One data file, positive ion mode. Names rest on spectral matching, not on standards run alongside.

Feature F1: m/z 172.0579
70.0658   9 = C4H8N+ (CH3NaO4 lost)
82.0270   9 = C2H5NNaO+ (C3H6O3 lost)
83.0109   4 = C2H4NaO2+ (C3H7NO2 lost)
84.0813   3
112.0373   16 = C3H7NNaO2+ (C2H4O2 lost)
112.0500   3
113.0213   89 = C3H6NaO3+ (C2H5NO lost)
113.0462   2
142.0474   2
155.0814   2
172.0581   100 = C5H11NNaO4+ precursor
Result: Likely formula C5H11NO4 ([M+Na]+, ion C5H11NNaO4+). Likely class: Organooxygen compounds. Retention 1.1 min.
Candidates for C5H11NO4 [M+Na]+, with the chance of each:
0.08 3-amino-5-(hydroxymethyl)oxolane-2,4-diol, NC1C(O)OC(CO)C1O
0.06 beta-lyxofuranosylamine, NC1OC(CO)C(O)C1O
0.03 4-amino-4-deoxy-arabinopyranose, NC1COC(O)C(O)C1O
0.83 something else

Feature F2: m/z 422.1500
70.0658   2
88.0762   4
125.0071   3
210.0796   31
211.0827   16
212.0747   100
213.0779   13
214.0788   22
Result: No confident match or formula. Retention 1.3 min.

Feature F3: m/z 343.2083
70.0658   62 = C4H8N+
72.0815   4 = C4H10N+
84.0814   8 = C5H10N+
85.0290   3 = C4H5O2+
95.0608   4 = C5H7N2+
98.0604   2
112.0872   10 = C5H10N3+
113.0713   4 = C5H9N2O+
114.0666   3 = C4H8N3O+
115.0869   13 = C5H11N2O+
116.0709   29 = C5H10NO2+
129.1024   5 = C6H13N2O+
130.0864   5 = C6H12NO2+
138.0663   5 = C6H8N3O+
140.0817   2
141.1022   6 = C7H13N2O+
147.1128   7 = C6H15N2O2+ (C8H12N4O2 lost)
152.0706   7 = C8H10NO2+ (C6H17N5O2 lost)
157.1084   3 = C6H13N4O+ (C8H14N2O3 lost)
158.0925   5 = C6H12N3O2+ (C8H15N3O2 lost)
169.0972   8 = C8H13N2O2+ (C6H14N4O2 lost)
175.1190   11 = C6H15N4O2+ (C8H12N2O2 lost)
183.1243   4 = C8H15N4O+ (C6H12N2O3 lost)
185.1035   5 = C7H13N4O2+ (C7H14N2O2 lost)
187.1078   4 = C8H15N2O3+ (C6H12N4O lost)
194.0925   4 = C9H12N3O2+ (C5H15N3O2 lost)
197.1286   2
211.1189   56 = C9H15N4O2+ (C5H12N2O2 lost)
226.1545   3
228.1454   16 = C9H18N5O2+ (C5H9NO2 lost)
229.1294   3 = C9H17N4O3+ (C5H10N2O lost)
244.1655   10 = C11H22N3O3+ (C3H5N3O lost)
246.1560   38 = C9H20N5O3+ (C5H7NO lost)
255.1449   5 = C11H19N4O3+ (C3H8N2O lost)
326.1817   2
343.2078   100 = C14H27N6O4+ precursor
Result: Likely formula C14H26N6O4 ([M+H]+, ion C14H27N6O4+). Retention 1.2 min.
Candidates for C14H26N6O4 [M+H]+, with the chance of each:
0.44 Ala-Arg-Pro, CC(N)C(=O)NC(CCCN=C(N)N)C(=O)N1CCCC1C(=O)O
0.56 something else

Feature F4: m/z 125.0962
70.0657   3
71.0133   3
71.0498   94 = C4H7O+ (C4H6 lost)
79.0185   11
79.0549   32 = C6H7+ (C2H6O lost)
80.0499   2
81.0705   22 = C6H9+ (C2H4O lost)
82.0658   18
83.0134   2
83.0498   28 = C5H7O+ (C3H6 lost)
84.0449   2
88.9530   3
91.0546   5 = C7H7+ (CH6O lost)
95.0496   4 = C6H7O+ (C2H6 lost)
95.0860   2
97.0083   10
97.0290   40
97.0653   15 = C6H9O+ (C2H4 lost)
97.0760   4
97.1017   2
102.0224   8
105.0703   4
107.0495   6
107.0611   9
107.0861   18 = C8H11+ (H2O lost)
108.0447   3
120.0325   3
125.0964   100 = C8H13O+ precursor
Result: Composition C8H13O+; not identified further. Retention 0.8 min.

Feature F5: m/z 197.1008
82.0381   4
110.0715   4 = C5H8N3+ (CH6NNaO2 lost)
123.0552   3
126.0661   3
127.0506   2
137.0687   50 = C5H10N2NaO+ (CH4N2O lost)
138.0302   2
138.0527   56 = C5H9NNaO2+ (CH5N3 lost)
162.0637   16
163.0474   3
168.0633   6
179.0905   100 = C6H12N4NaO+ (H2O lost)
180.0748   34 = C6H11N3NaO2+ (NH3 lost)
197.1028   14 = C6H14N4NaO2+ precursor
Result: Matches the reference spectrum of Arginine. Formula C6H14N4O2, ion [M+Na]+, structure N=C(N)NCCCC(N)C(=O)O. Belongs to Organic acids and derivatives / Carboxylic acids and derivatives. Retention 1.1 min.

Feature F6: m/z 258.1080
70.0658   2
109.0763   5 = C6H9N2+ (C4H7NO5 lost)
126.0664   47 = C5H8N3O+ (C5H8O4 lost)
137.0710   9 = C7H9N2O+ (C3H7NO4 lost)
155.0816   2
165.0659   3
183.0765   100 = C8H11N2O3+ (C2H5NO2 lost)
194.0925   4 = C9H12N3O2+ (CH2O2 + H2O lost)
197.0921   3
226.0822   13 = C9H12N3O4+ (CH4O lost)
227.0661   6 = C9H11N2O5+ (CH5N lost)
258.1083   3 = C10H16N3O5+ precursor
Result: C10H16N3O5+ fits the precursor and fragments; [M+H]+ of C10H15N3O5. Structure not assigned. Retention 1.2 min.

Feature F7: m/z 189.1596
84.0813   100 = C5H10N+ (C4H11NO2 lost)
130.0864   61 = C6H12NO2+ (C3H9N lost)
144.1383   4
189.1597   33 = C9H21N2O2+ precursor
Result: Composition C9H21N2O2+; not identified further. Likely class: Carboxylic acids and derivatives. Retention 0.9 min.

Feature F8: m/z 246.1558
70.0658   62 = C4H8N+ (C5H12N4O3 lost)
71.0498   9 = C4H7O+ (C5H13N5O2 lost)
72.0814   30 = C4H10N+ (C5H10N4O3 lost)
84.0813   99 = C5H10N+ (C4H10N4O3 lost)
88.0762   3
97.0765   3
98.0604   5 = C5H8NO+ (C4H12N4O2 lost)
100.0761   4 = C5H10NO+ (C4H10N4O2 lost)
101.1077   3
112.0508   2
112.0872   11 = C5H10N3+ (C4H10N2O3 lost)
113.0712   5 = C5H9N2O+ (C4H11N3O2 lost)
114.0664   13 = C4H8N3O+ (C5H12N2O2 lost)
115.0868   8 = C5H11N2O+ (C4H9N3O2 lost)
116.0708   15 = C5H10NO2+ (C4H10N4O lost)
129.1023   39 = C6H13N2O+ (C3H7N3O2 lost)
130.0865   28 = C6H12NO2+ (C3H8N4O lost)
130.0973   4 = C5H12N3O+ (C4H8N2O2 lost)
143.0815   11 = C6H11N2O2+ (C3H9N3O lost)
147.1128   35 = C6H15N2O2+ (C3H5N3O lost)
157.1085   3
158.0924   20 = C6H12N3O2+ (C3H8N2O lost)
170.0811   3
175.1190   40 = C6H15N4O2+ (C3H5NO lost)
186.0873   29 = C7H12N3O3+ (C2H8N2 lost)
186.1232   6 = C8H16N3O2+ (CH4N2O lost)
187.1077   9 = C8H15N2O3+ (CH5N3 lost)
203.1136   3
211.1190   3
212.1029   2
228.1707   3
229.1294   17 = C9H17N4O3+ (NH3 lost)
229.1546   9
246.1559   100 = C9H20N5O3+ precursor
Result: Composition C9H20N5O3+; not identified further. Likely class: Carboxylic acids and derivatives. Possibly an in-source product of F3. Retention 1.1 min.

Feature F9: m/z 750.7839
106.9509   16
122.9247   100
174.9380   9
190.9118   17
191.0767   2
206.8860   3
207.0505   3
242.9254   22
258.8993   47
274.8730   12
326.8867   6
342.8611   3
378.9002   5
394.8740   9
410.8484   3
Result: Not annotated. Retention 1.0 min.

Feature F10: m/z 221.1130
70.0658   18 = C4H8N+ (C4H9NO5 lost)
74.0607   50 = C3H8NO+ (C5H9NO4 lost)
82.0657   16 = C5H8N+ (C3H9NO5 lost)
84.0450   20 = C4H6NO+ (C4H11NO4 lost)
86.0606   26 = C4H8NO+ (C4H9NO4 lost)
88.0398   6 = C3H6NO2+ (C5H11NO3 lost)
90.0555   5 = C3H8NO2+ (C5H9NO3 lost)
92.0711   32 = C3H10NO2+ (C5H7NO3 lost)
98.0605   21 = C5H8NO+ (C3H9NO4 lost)
100.0761   2
102.0553   6 = C4H8NO2+ (C4H9NO3 lost)
110.0715   2
113.0712   4
114.0552   23 = C5H8NO2+ (C3H9NO3 lost)
116.0708   13 = C5H10NO2+ (C3H7NO3 lost)
120.0657   12 = C4H10NO3+ (C4H7NO2 lost)
125.0710   3
126.0551   2
130.0499   7 = C5H8NO3+ (C3H9NO2 lost)
131.0815   3
132.0655   9 = C5H10NO3+ (C3H7NO2 lost)
140.0706   2
142.0863   5 = C7H12NO2+ (CH5NO3 lost)
143.0815   33 = C6H11N2O2+ (C2H6O3 lost)
144.0655   100 = C6H10NO3+ (C2H7NO2 lost)
148.0603   5 = C5H10NO4+ (C3H7NO lost)
149.0712   6 = C8H9N2O+ (H8O4 lost)
158.0812   66 = C7H12NO3+ (CH5NO2 lost)
159.0763   3
167.0814   4
178.0647   3
185.0919   4
186.0769   2
203.1027   29 = C8H15N2O4+ (H2O lost)
204.0867   54 = C8H14NO5+ (NH3 lost)
221.1140   15 = C8H17N2O5+ precursor
Result: Likely formula C8H16N2O5 ([M+H]+, ion C8H17N2O5+). Retention 1.1 min.

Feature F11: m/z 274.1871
70.0658   56 = C4H8N+
72.0815   27 = C4H10N+
97.0765   1
98.0605   2
100.0761   2
112.0873   8 = C5H10N3+ (C6H14N2O3 lost)
114.1029   2
115.0869   4 = C5H11N2O+ (C6H13N3O2 lost)
116.0709   11 = C5H10NO2+ (C6H14N4O lost)
130.0976   4 = C5H12N3O+ (C6H12N2O2 lost)
140.0816   2
142.0975   7 = C6H12N3O+ (C5H12N2O2 lost)
157.1085   3 = C6H13N4O+ (C5H11NO2 lost)
158.0924   11 = C6H12N3O2+ (C5H12N2O lost)
169.1335   1
175.1190   51 = C6H15N4O2+ (C5H9NO lost)
194.1285   1
198.1126   2
211.1553   1
214.1551   3 = C10H20N3O2+ (CH4N2O lost)
215.1391   7 = C10H19N2O3+ (CH5N3 lost)
239.1503   2 = C11H19N4O2+ (H2O + NH3 lost)
240.1347   1
256.1769   1
257.1608   13 = C11H21N4O3+ (NH3 lost)
274.1873   100 = C11H24N5O3+ precursor
Result: Likely formula C11H23N5O3 ([M+H]+, ion C11H24N5O3+). Retention 1.1 min.
Candidates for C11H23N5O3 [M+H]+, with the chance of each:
0.20 Arg-Val, CC(C)C(NC(=O)C(N)CCCNC(=N)N)C(=O)O
0.80 something else

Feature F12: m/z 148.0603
70.0658   3
72.0451   56 = C3H6NO+ (C2H4O3 lost)
84.0450   100 = C4H6NO+ (CH2O2 + H2O lost)
85.0290   4
85.0482   8
86.0488   28
86.0604   15 = C4H8NO+ (CH2O3 lost)
87.0445   6 = C4H7O2+ (CH3NO2 lost)
90.0555   2
94.0405   3
96.0448   5
102.0553   16 = C4H8NO2+ (CH2O2 lost)
104.0598   15
104.0710   12 = C4H10NO2+ (CO2 lost)
109.0513   8
114.0552   11
130.0501   6 = C5H8NO3+ (H2O lost)
132.0546   18
132.0657   39
133.0508   12
Result: Composition C5H10NO4+; not identified further. Retention 1.1 min.

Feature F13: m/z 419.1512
88.0762   5 = C4H10NO+
123.0112   3
125.0070   2
210.0795   100 = C7H16NO4S+
211.0826   13
212.0744   75 = C10H14NO2S+
Result: Composition C14H31N2O8S2+; not identified further. Retention 1.2 min.

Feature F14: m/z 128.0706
70.0658   6 = C4H8N+ (C2H2O2 lost)
71.0497   2
72.0815   4
80.0502   3
82.0376   4
82.0658   46 = C5H8N+ (CH2O2 lost)
83.0497   2
84.0814   5 = C5H10N+ (CO2 lost)
86.0607   100 = C4H8NO+ (C2H2O lost)
87.0684   5
100.0250   3
100.0479   2
100.0762   13 = C5H10NO+ (CO lost)
105.0038   3
110.0321   8
110.0605   12 = C6H8NO+ (H2O lost)
110.0967   2
111.0444   2
128.0708   56 = C6H10NO2+ precursor
Result: Composition C6H10NO2+; not identified further. Retention 0.7 min.

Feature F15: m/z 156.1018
70.0658   25 = C4H8N+ (C4H6O2 lost)
70.9425   8
71.0498   7 = C4H7O+ (C4H7NO lost)
72.0813   7 = C4H10N+ (C4H4O2 lost)
73.0292   6 = C3H5O2+ (C5H9N lost)
84.0450   28 = C4H6NO+ (C4H8O lost)
84.0814   17 = C5H10N+ (C3H4O2 lost)
85.0288   6 = C4H5O2+ (C4H9N lost)
86.0607   38 = C4H8NO+ (C4H6O lost)
86.0971   25 = C5H12N+ (C3H2O2 lost)
87.0448   5 = C4H7O2+ (C4H7N lost)
88.0763   6 = C4H10NO+ (C4H4O lost)
88.9529   5
94.0656   12 = C6H8N+ (C2H6O2 lost)
96.0449   41 = C5H6NO+ (C3H8O lost)
96.0810   5 = C6H10N+ (C2H4O2 lost)
97.0082   35
98.0605   100 = C5H8NO+ (C3H6O lost)
102.0554   16 = C4H8NO2+ (C4H6 lost)
102.0918   5 = C5H12NO+ (C3H2O lost)
106.9923   14
110.0606   6 = C6H8NO+ (C2H6O lost)
111.9687   24
112.0760   62 = C6H10NO+ (C2H4O lost)
112.1124   67 = C7H14N+ (CO2 lost)
116.0707   19 = C5H10NO2+ (C3H4 lost)
122.0603   8 = C7H8NO+ (CH6O lost)
125.0028   57
128.1072   11 = C7H14NO+ (CO lost)
129.9792   16
130.0653   10
130.0866   7 = C6H12NO2+ (C2H2 lost)
130.1229   7
140.0708   72 = C7H10NO2+ (CH4 lost)
140.1071   9
143.0732   10
Result: Composition C8H14NO2+; not identified further. Retention 0.6 min.

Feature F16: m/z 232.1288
70.0659   3
72.0814   2
74.0607   8 = C3H8NO+ (C6H10N2O3 lost)
84.0449   5 = C4H6NO+ (C5H12N2O3 lost)
90.0555   11 = C3H8NO2+ (C6H10N2O2 lost)
97.0765   11 = C5H9N2+ (C4H9NO4 lost)
98.0605   3
99.0556   3
101.0714   25 = C4H9N2O+ (C5H9NO3 lost)
115.0869   45 = C5H11N2O+ (C4H7NO3 lost)
116.0708   3
125.0711   4
127.0868   6 = C6H11N2O+ (C3H7NO3 lost)
128.0707   5 = C6H10NO2+ (C3H8N2O2 lost)
143.0816   29 = C6H11N2O2+ (C3H7NO2 lost)
144.0651   3
144.9930   26
145.0608   2
154.0974   2
155.0813   3
156.0653   4 = C7H10NO3+ (C2H8N2O lost)
168.1132   11 = C8H14N3O+ (CH2O2 + H2O lost)
169.0971   10 = C8H13N2O2+ (CH5NO2 lost)
172.1084   4
173.0921   14 = C7H13N2O3+ (C2H5NO lost)
174.0761   12 = C7H12NO4+ (C2H6N2 lost)
186.1238   11 = C8H16N3O2+ (CH2O2 lost)
214.1186   100 = C9H16N3O3+ (H2O lost)
215.1027   32 = C9H15N2O4+ (NH3 lost)
232.1285   21 = C9H18N3O4+ precursor
Result: Likely formula C9H17N3O4 ([M+H]+, ion C9H18N3O4+). Retention 1.2 min.

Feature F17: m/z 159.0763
70.0658   34 = C4H8N+ (C2H3NO3 lost)
72.0450   15 = C3H6NO+ (C3H5NO2 lost)
73.0291   4
74.0490   5
74.0607   20 = C3H8NO+ (C3H3NO2 lost)
80.0501   6 = C5H6N+ (CH5NO3 lost)
81.0534   11
82.0658   17 = C5H8N+ (CH3NO3 lost)
82.0736   12
83.0609   34 = C4H7N2+ (C2H4O3 lost)
84.0450   16 = C4H6NO+ (C2H5NO2 lost)
84.0642   5
84.0688   7
84.0813   5 = C5H10N+ (CHNO3 lost)
86.0606   49 = C4H8NO+ (C2H3NO2 lost)
90.0555   46 = C3H8NO2+ (C3H3NO lost)
95.0610   4
98.0605   100 = C5H8NO+ (CH3NO2 lost)
99.0922   5
100.0761   14 = C5H10NO+ (CHNO2 lost)
101.0602   7 = C5H9O2+ (CH2N2O lost)
101.0712   4
102.0636   9
113.0713   80 = C5H9N2O+ (CH2O2 lost)
114.0553   33 = C5H8NO2+ (CH3NO lost)
114.0746   12
115.0763   41
115.0869   20 = C5H11N2O+ (CO2 lost)
116.0709   6 = C5H10NO2+ (HNCO lost)
119.0706   5 = C5H11O3+ (CN2 lost)
125.0793   36
126.0551   6
132.0656   15 = C5H10NO3+ (HCN lost)
143.0812   5
143.0900   7
144.0656   60
Result: Likely formula C6H10N2O3 ([M+H]+, ion C6H11N2O3+). Retention 1.1 min.

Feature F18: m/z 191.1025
70.0659   39 = C4H8N+ (C3H7NO4 lost)
74.0607   2
84.0814   4 = C5H10N+ (C2H5NO4 lost)
85.0847   5
86.0606   100 = C4H8NO+ (C3H7NO3 lost)
96.0448   4 = C5H6NO+ (C2H9NO3 lost)
110.0603   3
112.0761   7 = C6H10NO+ (CH5NO3 lost)
113.0713   7 = C5H9N2O+ (C2H6O3 lost)
114.0553   44 = C5H8NO2+ (C2H7NO2 lost)
128.0708   51 = C6H10NO2+ (CH5NO2 lost)
131.0817   3
132.0657   15 = C5H10NO3+ (C2H5NO lost)
144.1019   2
145.0972   14 = C6H13N2O2+ (CH2O2 lost)
145.1059   11
173.0916   18 = C7H13N2O3+ (H2O lost)
174.0759   2
191.1008   10 = C7H15N2O4+ precursor
Result: Likely formula C7H14N2O4 ([M+H]+, ion C7H15N2O4+). Retention 1.2 min.

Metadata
Source: Streptomyces clavuligerus
Mass spectrometer: Q Exactive
Genotype: nocE overexpression
Extract: methanol
Study: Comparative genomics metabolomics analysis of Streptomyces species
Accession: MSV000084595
